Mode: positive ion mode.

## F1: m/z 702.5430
strong (>30%): 184.0746 [C12H10NO+] 339.2905 [C24H37N+•] 364.2610 702.5403 [C39H77NO7P+ precursor]
medium (5-30%): 95.0837 266.2852 279.2632 313.2775 340.2900 365.2640 390.2805 561.5217 [C37H69O3+ (loss of C2H8NO4P)] 562.5298 [C33H73NO3P+ (loss of C6H4O4)] 699.4971
Call: Composition C39H77NO7P+; not identified further. Class: Glycerophospholipids. It comes off at 787 s.

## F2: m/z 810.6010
strong (>30%): 184.0732 [C5H15NO4P+] 810.6009 [C46H85NO8P+ precursor]
medium (5-30%): 185.0765
Call: Likely formula C46H84NO8P ([M+H]+, ion C46H85NO8P+). It comes off at 799 s.

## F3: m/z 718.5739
strong (>30%): 184.0733 [C5H15NO4P+] 718.5737 [C40H81NO7P+ precursor]
medium (5-30%): 124.9989 [C2H6O4P+] 264.2674 [C18H34N+] 577.5173 [C37H69O4+ (loss of C3H12NO3P)] 698.5541
weak (<5%): 185.0781 716.5510
Call: Level 3: PC O-32:1 | C40H80NO7P | [M+H]+. It comes off at 743 s.

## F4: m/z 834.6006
strong (>30%): 184.0734 [C5H15NO4P+]
medium (5-30%): 146.9818 185.0755 649.5146 773.5153 832.5835 834.6014 [C48H85NO8P+ precursor]
weak (<5%): 650.5284
Call: [M+H]+ of PC 40:6, C48H84NO8P. It comes off at 761 s.

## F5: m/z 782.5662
strong (>30%): 184.0727 782.5668 [C42H82NNaO8P+ precursor]
medium (5-30%): 146.9810 [C2H5NaO4P+] 361.2741 [C23H37O3+] 362.2836 [C26H36N+] 577.5151 578.5231 599.5007 600.4994 639.5720 723.4924 [C39H73NaO8P+ (loss of C3H9N)] 780.5847
weak (<5%): 185.0751 724.4870 [C38H72NNaO8P+ (loss of C4H10)]
Call: Composition C42H82NNaO8P+; not identified further. Class: Glycerophospholipids. It comes off at 774 s.

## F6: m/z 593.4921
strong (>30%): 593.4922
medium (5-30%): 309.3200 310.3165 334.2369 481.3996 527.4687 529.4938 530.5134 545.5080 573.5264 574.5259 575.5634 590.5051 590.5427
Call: Unassigned. It comes off at 816 s.

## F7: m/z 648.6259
strong (>30%): 264.2690 [C18H34N+] 265.2722 630.6171 [C42H80NO2+ (loss of H2O)]
medium (5-30%): 262.2522 [C18H32N+] 282.2786 [C18H36NO+] 283.2847 628.6011 629.6122 631.6216 645.6044
weak (<5%): 252.2683 [C17H34N+] 266.2734 648.6227 [C42H82NO3+ precursor]
Call: [M+H]+ of Cer 18:1;O2/24:1, C42H81NO3 (rule-based lipid annotation). It comes off at 862 s.

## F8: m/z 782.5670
strong (>30%): 184.0723 782.5680 [C42H82NNaO8P+ precursor]
medium (5-30%): 86.0941 101.0684 146.9806 [C2H5NaO4P+] 577.5203 599.5036 [C39H67O4+ (loss of C3H15NNaO4P)] 600.5096 639.5751 640.5703 723.4911 [C39H73NaO8P+ (loss of C3H9N)] 724.5041 778.5811 780.5894
Call: Composition C42H82NNaO8P+; not identified further. Class: Glycerophospholipids. It comes off at 798 s.

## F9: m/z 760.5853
strong (>30%): 184.0732 [C5H15NO4P+] 760.5867 [C42H83NO8P+ precursor]
medium (5-30%): 185.0776
Call: Likely formula C42H82NO8P ([M+H]+, ion C42H83NO8P+). Class: Glycerophospholipids. It comes off at 806 s.

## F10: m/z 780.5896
strong (>30%): 184.0736 [C5H15NO4P+]
medium (5-30%): 86.0945 124.9967 146.9819 361.2745 387.2948 599.5000 [C39H67O4+ (loss of C6H16NO3P)] 600.5038 639.5702 [C43H75O3+ (loss of C2H8NO4P)] 640.5784 [C39H79NO3P+ (loss of C6H4O4)] 723.5040 778.5651 780.5904 [C45H83NO7P+ precursor]
weak (<5%): 776.6060
Call: Composition C45H83NO7P+; not identified further. Class: Glycerophospholipids. It comes off at 768 s.

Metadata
Organism: Mus musculus
Instrument: maXis
Preparation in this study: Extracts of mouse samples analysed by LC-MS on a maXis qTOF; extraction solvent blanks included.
Model: MUP-uPA
Genotype: Iga knockout
Title: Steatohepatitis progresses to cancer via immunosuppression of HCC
